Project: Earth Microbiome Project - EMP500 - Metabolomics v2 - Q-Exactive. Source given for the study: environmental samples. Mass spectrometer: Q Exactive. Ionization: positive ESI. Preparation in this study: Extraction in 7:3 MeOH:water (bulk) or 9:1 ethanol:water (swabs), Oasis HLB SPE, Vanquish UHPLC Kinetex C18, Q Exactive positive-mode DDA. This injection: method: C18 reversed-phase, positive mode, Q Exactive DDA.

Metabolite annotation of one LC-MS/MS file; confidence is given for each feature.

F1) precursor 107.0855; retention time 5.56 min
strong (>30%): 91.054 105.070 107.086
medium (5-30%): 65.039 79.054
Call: Ion formula C8H11+; adduct and structure open.
Peak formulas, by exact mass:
- 107.086: precursor
- 91.054: C7H7+
- 79.054: C6H7+
- 65.039: C5H5+

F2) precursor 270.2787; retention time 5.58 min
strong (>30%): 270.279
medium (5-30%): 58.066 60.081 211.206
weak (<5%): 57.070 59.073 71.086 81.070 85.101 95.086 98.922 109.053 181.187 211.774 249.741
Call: Ion formula C17H36NO+; adduct and structure open.
Peak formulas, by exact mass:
- 270.279: precursor
- 211.206: C14H27O+
- 95.086: C7H11+
- 85.101: C6H13+
- 81.070: C6H9+
- 71.086: C5H11+
- 60.081: C3H10N+
- 58.066: C3H8N+
- 57.070: C4H9+
Possible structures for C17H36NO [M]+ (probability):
- trimethyl(3-oxotetradecyl)azanium, CCCCCCCCCCCC(=O)CC[N+](C)(C)C, p=0.18
- trimethyl(5-oxotetradecyl)azanium, CCCCCCCCCC(=O)CCCC[N+](C)(C)C, p=0.18
- CCCCCCCCCCC(=O)CCC[N+](C)(C)C (in silico), p=0.03
- something else, p=0.61

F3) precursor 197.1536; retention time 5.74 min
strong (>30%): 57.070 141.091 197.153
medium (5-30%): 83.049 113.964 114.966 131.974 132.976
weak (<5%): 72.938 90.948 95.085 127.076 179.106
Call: Likely formula C12H20O2 ([M+H]+, ion C12H21O2+).
Peak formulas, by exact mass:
- 197.153: precursor
- 141.091: C8H13O2+
- 95.085: C7H11+
- 83.049: C5H7O+
- 57.070: C4H9+
Possible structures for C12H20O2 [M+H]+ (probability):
- 2-tert-butyl-5,5-dimethylcyclohexane-1,3-dione, CC1(C)CC(=O)C(C(C)(C)C)C(=O)C1, p=0.44
- 5,5-dimethyl-3-(2-methylpropoxy)cyclohex-2-en-1-one, CC(C)COC1=CC(=O)CC(C)(C)C1, p=0.06
- something else, p=0.50

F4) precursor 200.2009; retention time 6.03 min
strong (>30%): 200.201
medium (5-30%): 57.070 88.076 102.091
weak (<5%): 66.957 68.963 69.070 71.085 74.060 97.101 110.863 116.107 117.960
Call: Likely formula C12H25NO ([M+H]+, ion C12H26NO+). Likely class: Fatty Acyls.
Peak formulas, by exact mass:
- 200.201: precursor
- 116.107: C6H14NO+
- 102.091: C5H12NO+
- 97.101: C7H13+
- 88.076: C4H10NO+
- 74.060: C3H8NO+
- 71.085: C5H11+
- 69.070: C5H9+
- 57.070: C4H9+
Possible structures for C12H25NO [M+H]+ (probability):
- Dodecanamide, CCCCCCCCCCCC(N)=O, p=0.38
- N,N-Dimethyldecanamide, CCCCCCCCCC(=O)N(C)C, p=0.06
- something else, p=0.56

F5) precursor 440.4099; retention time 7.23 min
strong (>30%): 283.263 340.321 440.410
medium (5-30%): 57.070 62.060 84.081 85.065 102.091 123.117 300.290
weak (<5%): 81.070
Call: Likely formula C27H53NO3 ([M+H]+, ion C27H54NO3+).
Peak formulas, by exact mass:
- 440.410: precursor
- 340.321: C21H42NO2+
- 300.290: C18H38NO2+
- 283.263: C18H35O2+
- 123.117: C9H15+
- 102.091: C5H12NO+
- 85.065: C5H9O+
- 84.081: C5H10N+
- 62.060: C2H8NO+
- 57.070: C4H9+
Possible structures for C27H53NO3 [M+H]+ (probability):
- CCCCCCCCCCCCCCCC(=O)OCCN1C(C)(C)CC(O)CC1(C)C (in silico), p=0.20
- something else, p=0.80

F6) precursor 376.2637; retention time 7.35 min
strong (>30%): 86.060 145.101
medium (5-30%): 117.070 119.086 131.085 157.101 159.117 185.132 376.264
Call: Tentative composition C26H34NO+.
Peak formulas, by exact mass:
- 376.264: precursor
- 185.132: C14H17+
- 159.117: C12H15+
- 157.101: C12H13+
- 145.101: C11H13+
- 131.085: C10H11+
- 119.086: C9H11+
- 117.070: C9H9+
- 86.060: C4H8NO+

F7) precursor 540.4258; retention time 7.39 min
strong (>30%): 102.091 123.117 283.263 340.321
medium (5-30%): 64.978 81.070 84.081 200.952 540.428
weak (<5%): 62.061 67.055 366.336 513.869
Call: Ion formula C31H58NO6+; adduct and structure open. Likely class: Fatty Acyls.
Peak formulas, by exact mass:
- 540.428: precursor
- 366.336: C23H44NO2+
- 340.321: C21H42NO2+
- 283.263: C18H35O2+
- 123.117: C9H15+
- 102.091: C5H12NO+
- 84.081: C5H10N+
- 81.070: C6H9+
- 62.061: C2H8NO+

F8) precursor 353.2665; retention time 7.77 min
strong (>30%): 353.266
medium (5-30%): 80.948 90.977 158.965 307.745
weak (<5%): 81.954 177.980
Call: Unassigned.

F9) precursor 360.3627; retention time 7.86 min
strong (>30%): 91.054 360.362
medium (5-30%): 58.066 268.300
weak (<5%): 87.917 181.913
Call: Cetalkonium, CCCCCCCCCCCCCCCC[N+](C)(C)Cc1ccccc1 or a close isomer (C25H46N, [M]+). Likely class: Benzene and substituted derivatives.
Peak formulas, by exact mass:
- 360.362: precursor
- 268.300: C18H38N+
- 91.054: C7H7+
- 58.066: C3H8N+
Possible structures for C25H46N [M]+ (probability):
- Cetalkonium, CCCCCCCCCCCCCCCC[N+](C)(C)Cc1ccccc1, p=0.97
- something else, p=0.03

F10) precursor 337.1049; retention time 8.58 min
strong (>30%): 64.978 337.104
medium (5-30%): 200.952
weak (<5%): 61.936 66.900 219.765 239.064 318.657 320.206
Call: Not annotated.

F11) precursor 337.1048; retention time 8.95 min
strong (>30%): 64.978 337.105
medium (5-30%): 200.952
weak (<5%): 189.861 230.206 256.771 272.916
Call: Not annotated.

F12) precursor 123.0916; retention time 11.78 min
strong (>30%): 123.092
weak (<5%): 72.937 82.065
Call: Ion formula C7H11N2+; adduct and structure open.
Peak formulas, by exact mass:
- 123.092: precursor
- 82.065: C5H8N+

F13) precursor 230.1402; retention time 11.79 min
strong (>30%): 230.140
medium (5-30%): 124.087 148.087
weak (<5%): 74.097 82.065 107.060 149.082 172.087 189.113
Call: Ion formula C12H16N5+; adduct and structure open. Likely class: Diazines.
Peak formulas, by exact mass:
- 230.140: precursor
- 189.113: C10H13N4+
- 172.087: C10H10N3+
- 149.082: C7H9N4+
- 148.087: C8H10N3+
- 124.087: C6H10N3+
- 107.060: C6H7N2+
- 82.065: C5H8N+

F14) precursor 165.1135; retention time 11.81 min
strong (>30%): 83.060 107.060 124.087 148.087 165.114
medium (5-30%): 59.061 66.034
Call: Ion formula C8H13N4+; adduct and structure open.
Peak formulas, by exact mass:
- 165.114: precursor
- 148.087: C8H10N3+
- 124.087: C6H10N3+
- 107.060: C6H7N2+
- 83.060: C4H7N2+
- 66.034: C4H4N+
- 59.061: C2H7N2+
